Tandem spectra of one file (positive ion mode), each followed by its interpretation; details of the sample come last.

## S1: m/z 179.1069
55.0186 <10>[C3H3O+] 55.0550 <13>[C4H7+] 57.0707 <4> 67.0550 <23>[C5H7+] 69.0342 <7>[C4H5O+] 79.0549 <8>[C6H7+] 81.0343 <3> 81.0706 <100>[C6H9+ loss of C5H6O2] 83.0498 <30>[C5H7O+ loss of C6H8O] 91.0549 <15>[C7H7+ loss of C4H8O2] 93.0705 <30>[C7H9+ loss of C4H6O2] 95.0498 <9>[C6H7O+ loss of C5H8O] 95.0861 <21>[C7H11+ loss of C4H4O2] 97.0655 <4> 105.0704 <39>[C8H9+ loss of C3H6O2] 107.0861 <31>[C8H11+ loss of C3H4O2] 109.0653 <36>[C7H9O+ loss of C4H6O] 109.1017 <42>[C8H13+ loss of C3H2O2] 119.0860 <13>[C9H11+ loss of C2H4O2] 121.0652 <26>[C8H9O+ loss of C3H6O] 121.1016 <3> 123.0809 <17>[C8H11O+ loss of C3H4O] 123.1172 <56>[C9H15+ loss of C2O2] 133.1015 <62>[C10H13+ loss of CH2O2] 137.0965 <5>[C9H13O+ loss of C2H2O] 151.1120 <89>[C10H15O+ loss of CO] 161.0964 <26>[C11H13O+ loss of H2O] 179.1070 <49>[precursor]
Call: Composition C11H15O2+; not identified further. Eluted at 659 s.

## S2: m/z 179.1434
59.0498 <7>[C3H7O+] 67.0550 <42>[C5H7+] 69.0344 <20>[C4H5O+] 69.0707 <4>[C5H9+] 79.0549 <7>[C6H7+] 81.0706 <51>[C6H9+ loss of C6H10O] 91.0545 <3> 93.0708 <11>[C7H9+ loss of C5H10O] 95.0864 <11>[C7H11+ loss of C5H8O] 105.0704 <8>[C8H9+ loss of C4H10O] 107.0861 <12>[C8H11+ loss of C4H8O] 109.1017 <100>[C8H13+ loss of C4H6O] 119.0861 <10>[C9H11+ loss of C3H8O] 121.1014 <4> 133.1015 <6>[C10H13+ loss of C2H6O] 135.1174 <13>[C10H15+ loss of C2H4O] 151.1125 <5>[C10H15O+ loss of C2H4] 154.9491 <3> 161.1333 <4> 164.0403 <4> 179.1435 <43>[precursor]
Call: Composition C12H19O+; not identified further. Eluted at 603 s.

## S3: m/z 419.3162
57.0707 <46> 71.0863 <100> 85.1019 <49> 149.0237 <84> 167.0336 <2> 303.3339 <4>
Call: Unknown. Eluted at 629 s.

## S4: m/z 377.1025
107.0497 <100>[C7H7O+] 153.0180 <3> 217.8432 <2> 255.0657 <11>[C15H11O4+] 271.0605 <66>[C15H11O5+] 283.0605 <79>[C16H11O5+ loss of C6H6O] 377.1027 <11>[precursor]
Call: Composition C22H17O6+; not identified further. Eluted at 586 s.

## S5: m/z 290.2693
52.9446 <3> 55.0730 <3> 56.0501 <11>[C3H6N+] 57.0707 <5>[C4H9+] 58.0657 <7>[C3H8N+] 71.0861 <6>[C5H11+] 74.0606 <13>[C3H8NO+] 85.1017 <3>[C6H13+] 88.0763 <16>[C4H10NO+] 118.0865 <5>[C5H12NO2+] 122.0810 <11>[C4H12NO3+] 242.2481 <71>[C15H32NO+ loss of CH4O2] 244.0345 <4> 272.2593 <4>[C16H34NO2+ loss of H2O] 290.2693 <100>[precursor]
Call: Composition C16H36NO3+; not identified further. Eluted at 525 s.

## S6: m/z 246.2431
57.0707 <4>[C4H9+] 60.0910 <1> 70.0659 <5> 71.0863 <1>[C5H11+] 88.0764 <13> 102.0916 <3> 106.0869 <10> 171.1181 <1> 228.2324 <9>[C14H30NO+ loss of H2O] 246.2432 <100>[precursor]
Call: Composition C14H32NO2+; not identified further. Eluted at 437 s.

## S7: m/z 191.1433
67.0550 <6>[C5H7+] 71.0499 <5>[C4H7O+] 79.0550 <5>[C6H7+] 81.0706 <10>[C6H9+] 91.0549 <10>[C7H7+] 93.0705 <18>[C7H9+ loss of C6H10O] 95.0497 <4>[C6H7O+ loss of C7H12] 95.0861 <7>[C7H11+ loss of C6H8O] 97.0654 <5>[C6H9O+ loss of C7H10] 105.0704 <34>[C8H9+ loss of C5H10O] 107.0860 <22>[C8H11+ loss of C5H8O] 109.0653 <5>[C7H9O+ loss of C6H10] 109.1017 <18>[C8H13+ loss of C5H6O] 117.0702 <5>[C9H9+ loss of C4H10O] 119.0859 <11>[C9H11+ loss of C4H8O] 121.0652 <11>[C8H9O+ loss of C5H10] 121.1016 <15>[C9H13+ loss of C4H6O] 131.0858 <23>[C10H11+ loss of C3H8O] 133.1015 <100>[C10H13+ loss of C3H6O] 135.0807 <19>[C9H11O+ loss of C4H8] 145.1014 <25>[C11H13+ loss of C2H6O] 147.1171 <11>[C11H15+ loss of C2H4O] 149.0964 <22>[C10H13O+ loss of C3H6] 149.1327 <12>[C11H17+ loss of C2H2O] 163.1122 <4>[C11H15O+ loss of C2H4] 173.0966 <14> 173.1328 <26>[C13H17+ loss of H2O] 191.1432 <63>[precursor]
Call: Composition C13H19O+; not identified further. Eluted at 659 s.

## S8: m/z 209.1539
69.0706 <2> 71.0499 <18>[C4H7O+] 81.0706 <9>[C6H9+] 93.0705 <5>[C7H9+] 95.0861 <3> 105.0704 <2> 107.0860 <3> 109.0653 <2> 109.1017 <2> 121.1015 <2> 123.1172 <10>[C9H15+ loss of C4H6O2] 133.1015 <6>[C10H13+ loss of C3H8O2] 139.1120 <23>[C9H15O+ loss of C4H6O] 151.1119 <100>[C10H15O+ loss of C3H6O] 191.1432 <6>[C13H19O+ loss of H2O] 209.1539 <8>[precursor]
Call: Composition C13H21O2+; not identified further. Eluted at 659 s.

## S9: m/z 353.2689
67.0550 <82>[C5H7+] 69.0706 <16>[C5H9+] 79.0549 <33>[C6H7+] 81.0706 <100>[C6H9+] 91.0549 <14>[C7H7+] 93.0705 <60>[C7H9+] 95.0862 <84>[C7H11+] 105.0704 <15>[C8H9+] 107.0861 <48>[C8H11+] 109.1017 <56>[C8H13+] 117.0703 <9>[C9H9+] 119.0861 <17>[C9H11+] 121.1017 <53>[C9H13+] 123.1172 <30>[C9H15+] 131.0860 <20>[C10H11+] 133.1015 <20>[C10H13+] 135.1171 <40>[C10H15+] 137.1327 <9>[C10H17+] 145.1015 <21>[C11H13+] 147.1168 <18>[C11H15+] 149.1328 <32>[C11H17+] 159.1173 <23>[C12H15+] 161.1327 <13>[C12H17+] 163.1485 <19>[C12H19+] 173.1331 <26>[C13H17+] 187.1485 <13>[C14H19+] 243.2111 <23>[C18H27+] 261.2219 <91>[C18H29O+ loss of C3H8O3]
Call: Lipid MG 18:3 (C21H36O4, [M+H]+); chains and positions are not fixed. Eluted at 647 s.

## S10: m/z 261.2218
55.0549 <12>[C4H7+] 67.0550 <46>[C5H7+] 69.0705 <17>[C5H9+] 79.0549 <54>[C6H7+] 81.0705 <60>[C6H9+] 83.0860 <10>[C6H11+] 91.0549 <20>[C7H7+] 93.0705 <100>[C7H9+] 95.0862 <47>[C7H11+] 105.0704 <19>[C8H9+] 107.0861 <77>[C8H11+] 109.1016 <24>[C8H13+] 117.0702 <8>[C9H9+] 119.0862 <17>[C9H11+] 121.1016 <69>[C9H13+] 131.0857 <19>[C10H11+] 133.1015 <19>[C10H13+] 135.1171 <67>[C10H15+] 145.1015 <19>[C11H13+] 147.1170 <15>[C11H15+] 149.1328 <41>[C11H17+] 159.1172 <15>[C12H15+] 161.1328 <18>[C12H17+] 163.1482 <24>[C12H19+ loss of C6H10O] 173.1330 <12>[C13H17+ loss of C5H12O] 187.1484 <9>[C14H19+ loss of C4H10O] 243.2111 <24>[C18H27+ loss of H2O] 261.2219 <97>[precursor]
Call: Composition C18H29O+; not identified further. May be an in-source fragment of S9. Eluted at 647 s.

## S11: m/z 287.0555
50.0424 <2> 113.0603 <3> 153.0191 <3>[C7H5O4+] 165.0183 <3>[C8H5O4+] 204.2450 <2> 227.9753 <2> 231.0291 <22>[C12H7O5+ loss of C3H4O] 244.0398 <2> 259.0242 <45>[C13H7O6+ loss of C2H4] 287.0552 <100>[precursor]
Call: Composition C15H11O6+; not identified further. Eluted at 549 s.

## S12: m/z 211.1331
69.0706 <3> 71.0501 <11>[C4H7O+] 81.0706 <2> 87.0653 <2> 95.0859 <6>[C7H11+] 107.0863 <4>[C8H11+] 109.0650 <3> 111.0445 <18>[C6H7O2+] 111.0812 <3> 113.0603 <6>[C6H9O2+ loss of C6H10O] 123.0809 <100>[C8H11O+ loss of C4H8O2] 123.1178 <3> 125.0965 <13>[C8H13O+ loss of C4H6O2] 127.0756 <3> 141.0904 <3> 143.0046 <2> 151.1119 <13>[C10H15O+ loss of C2H4O2] 153.0914 <79>[C9H13O2+ loss of C3H6O] 165.1275 <12>[C11H17O+ loss of CH2O2] 169.9897 <2> 193.1229 <6>[C12H17O2+ loss of H2O] 211.1333 <86>[precursor]
Call: Composition C12H19O3+; not identified further. Eluted at 476 s.

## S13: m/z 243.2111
67.0548 <8>[C5H7+] 69.0705 <4>[C5H9+] 79.0549 <5>[C6H7+] 81.0707 <12>[C6H9+] 91.0548 <6>[C7H7+] 93.0704 <4>[C7H9+] 95.0861 <11>[C7H11+] 105.0703 <6>[C8H9+] 107.0859 <6>[C8H11+] 109.1013 <11>[C8H13+] 117.0702 <7>[C9H9+] 119.0862 <12>[C9H11+] 121.1014 <10>[C9H13+] 123.1173 <4>[C9H15+] 131.0857 <15>[C10H11+] 133.1015 <13>[C10H13+] 135.1168 <11>[C10H15+] 145.1013 <16>[C11H13+ loss of C7H14] 147.1168 <17>[C11H15+ loss of C7H12] 149.1330 <5>[C11H17+ loss of C7H10] 159.1172 <15>[C12H15+ loss of C6H12] 161.1327 <21>[C12H17+ loss of C6H10] 173.1327 <19>[C13H17+ loss of C5H10] 187.1484 <13>[C14H19+ loss of C4H8] 201.1641 <8>[C15H21+ loss of C3H6] 215.1797 <3>[C16H23+ loss of C2H4] 220.9297 <3> 243.2110 <100>[precursor]
Call: Composition C18H27+; not identified further. Eluted at 649 s.

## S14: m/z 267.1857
57.0708 <4>[C4H9+] 70.0139 <3> 85.1020 <5>[C6H13+] 166.0655 <42>[C12H8N+] 167.0728 <6> 182.0839 <5> 183.0920 <100>[C12H11N2+ loss of C6H12] 222.0444 <4> 222.0647 <6> 267.1862 <85>[precursor]
Call: Composition C18H23N2+; not identified further. Eluted at 470 s.
Candidates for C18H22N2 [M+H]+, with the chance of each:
- CC(C)CC(C)N=C1C=CC(=Nc2ccccc2)C=C1, p=0.27
- CCC(C)C(C)N=C1C=CC(=Nc2ccccc2)C=C1, p=0.04
- something else, p=0.69

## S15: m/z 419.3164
57.0707 <41>[C4H9+] 71.0863 <100>[C5H11+] 85.1019 <49>[C6H13+] 127.1484 <2> 149.0237 <88>[C8H5O3+] 303.3394 <4>
Call: Formula C26H42O4 ([M+H]+), rings plus double bonds: 6. No structure assigned. Eluted at 386 s.

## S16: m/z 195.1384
52.9749 <3> 62.9172 <4> 67.0549 <16>[C5H7+] 69.0706 <8>[C5H9+] 79.0548 <6>[C6H7+] 81.0706 <21>[C6H9+] 83.0862 <5>[C6H11+] 89.0604 <8> 93.0704 <16>[C7H9+] 95.0863 <30>[C7H11+] 107.0861 <29>[C8H11+ loss of C4H8O2] 109.1017 <47>[C8H13+ loss of C4H6O2] 119.0861 <26>[C9H11+ loss of C3H8O2] 121.1015 <14>[C9H13+ loss of C3H6O2] 123.1174 <14>[C9H15+ loss of C3H4O2] 125.0971 <5>[C8H13O+ loss of C4H6O] 136.0476 <6> 137.0964 <100>[C9H13O+ loss of C3H6O] 139.1116 <4> 149.0962 <7>[C10H13O+ loss of C2H6O] 149.1327 <22>[C11H17+ loss of CH2O2] 155.9095 <4> 155.9245 <4> 167.1434 <12>[C11H19O+ loss of CO] 177.1276 <10>[C12H17O+ loss of H2O] 195.1381 <65>[precursor]
Call: Composition C12H19O2+; not identified further. Eluted at 601 s.

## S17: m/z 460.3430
54.0109 <3> 57.0706 <12>[C4H9+] 60.9501 <3> 74.0972 <100>[C4H12N+] 238.9311 <3> 273.3350 <3> 303.3264 <4> 376.2523 <3>
Call: Composition C28H46NO4+; not identified further. Another ion of the same compound would help confirm this. Eluted at 574 s.

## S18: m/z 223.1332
67.0550 <10>[C5H7+] 69.0706 <11>[C5H9+] 79.0549 <10>[C6H7+] 81.0705 <28>[C6H9+] 83.0498 <9>[C5H7O+] 93.0705 <42>[C7H9+] 95.0861 <24>[C7H11+] 97.0653 <8>[C6H9O+] 105.0704 <16>[C8H9+] 107.0860 <43>[C8H11+] 109.1016 <26>[C8H13+] 111.0809 <9>[C7H11O+] 119.0859 <25>[C9H11+] 121.1015 <52>[C9H13+] 123.0808 <9>[C8H11O+] 123.1172 <9>[C9H15+] 131.0858 <24>[C10H11+ loss of C3H8O3] 133.1014 <16>[C10H13+ loss of C3H6O3] 135.0806 <12>[C9H11O+ loss of C4H8O2] 135.1171 <14>[C10H15+ loss of C3H4O3] 137.0963 <10>[C9H13O+ loss of C4H6O2] 149.0963 <80>[C10H13O+ loss of C3H6O2] 149.1327 <38>[C11H17+ loss of C2H2O3] 159.1171 <66>[C12H15+ loss of CH2O2 + H2O] 177.1276 <90>[C12H17O+ loss of CH2O2] 195.1384 <15>[C12H19O2+ loss of CO] 205.1226 <39>[C13H17O2+ loss of H2O] 223.1331 <100>[precursor]
Call: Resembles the [M+H]+ spectrum of 1,2-Dihydro-alpha-santonin (CC1=C2C3OC(=O)C(C)C3CCC2(C)CCC1=O, m/z 249.1485); the precursor differs by -C2H2. 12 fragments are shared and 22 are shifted. Formula C13H18O3, [M+H]+. Likely change: C2H2 fewer. Treat the relationship as a lead only. Eluted at 660 s.

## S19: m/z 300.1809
71.0499 <18>[C4H7O+] 81.0706 <12>[C6H9+] 93.0704 <15>[C7H9+] 95.0861 <19>[C7H11+] 105.0704 <14>[C8H9+] 107.0861 <12>[C8H11+] 109.1018 <9>[C8H13+] 119.0862 <10>[C9H11+] 121.0652 <8>[C8H9O+] 121.1016 <10>[C9H13+] 123.0809 <10>[C8H11O+] 123.1170 <7>[C9H15+] 131.0860 <12>[C10H11+] 133.1016 <25>[C10H13+] 139.1121 <28>[C9H15O+] 145.1016 <15>[C11H13+] 149.0966 <9>[C10H13O+] 151.1120 <100>[C10H15O+] 159.1171 <11>[C12H15+] 161.0967 <18>[C11H13O+] 163.1116 <11>[C11H15O+] 173.1327 <15>[C13H17+] 177.1275 <7>[C12H17O+] 179.1071 <14>[C11H15O2+] 191.1433 <16>[C13H19O+] 201.1278 <11>[C14H17O+ loss of CH9NO4] 209.1540 <28>[C13H21O2+ loss of C2H5NO3] 219.1388 <10>[C14H19O2+ loss of CH7NO3]
Call: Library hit: artemisinin; C15H22O5; [M+NH4]+; CC1CCC2C(C)C(=O)OC3OC4(C)CCC1C32OO4. Eluted at 659 s.

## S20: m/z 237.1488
71.0499 <32>[C4H7O+] 81.0705 <19>[C6H9+] 93.0705 <19>[C7H9+] 95.0861 <11>[C7H11+] 99.0446 <11> 105.0704 <20>[C8H9+] 107.0860 <13>[C8H11+] 109.1016 <15>[C8H13+] 119.0859 <9>[C9H11+] 121.0652 <10>[C8H9O+] 121.1015 <20>[C9H13+] 123.0808 <15>[C8H11O+] 131.0858 <10>[C10H11+] 133.1014 <39>[C10H13+] 139.1120 <24> 145.1014 <35>[C11H13+ loss of C3H8O3] 149.0964 <9>[C10H13O+ loss of C4H8O2] 151.1119 <100>[C10H15O+ loss of C4H6O2] 161.0963 <20>[C11H13O+ loss of C3H8O2] 163.1120 <45>[C11H15O+ loss of C3H6O2] 173.1328 <28>[C13H17+ loss of CH2O2 + H2O] 179.1069 <19>[C11H15O2+ loss of C3H6O] 181.1225 <24> 191.1432 <41>[C13H19O+ loss of CH2O2] 201.1277 <15>[C14H17O+ loss of 2 H2O] 209.1539 <52>[C13H21O2+ loss of CO] 219.1382 <32>[C14H19O2+ loss of H2O] 237.1487 <21>[precursor]
Call: Level 3: related to the [M+H-2H2O]+ ion of Dihydroartemisinin, CC1CCC2C(C)C(O)OC3OC4(C)CCC1C32OO4, with -C (-12.0000 Da). (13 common, 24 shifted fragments) That gives C14H21O3+. The formula is firmer than the structure. Eluted at 659 s.

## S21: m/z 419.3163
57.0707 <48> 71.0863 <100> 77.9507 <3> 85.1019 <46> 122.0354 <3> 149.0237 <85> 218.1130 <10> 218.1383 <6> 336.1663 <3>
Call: Not annotated. Eluted at 178 s.

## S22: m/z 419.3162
57.0707 <46>[C4H9+] 71.0863 <100>[C5H11+] 85.1019 <48>[C6H13+] 149.0237 <91>[C8H5O3+] 167.0345 <3> 303.3168 <3>
Call: Ion C26H43O4+; neutral C26H42O4, RDBE 6; structure open. Eluted at 645 s.

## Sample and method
MS platform: Q Exactive HF
Run type: standard
Material: PAINS compound standards
Title: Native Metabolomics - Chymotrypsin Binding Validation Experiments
Tags: Native Metabolomics, Protease Binder, Protein-Metabolite Interaction
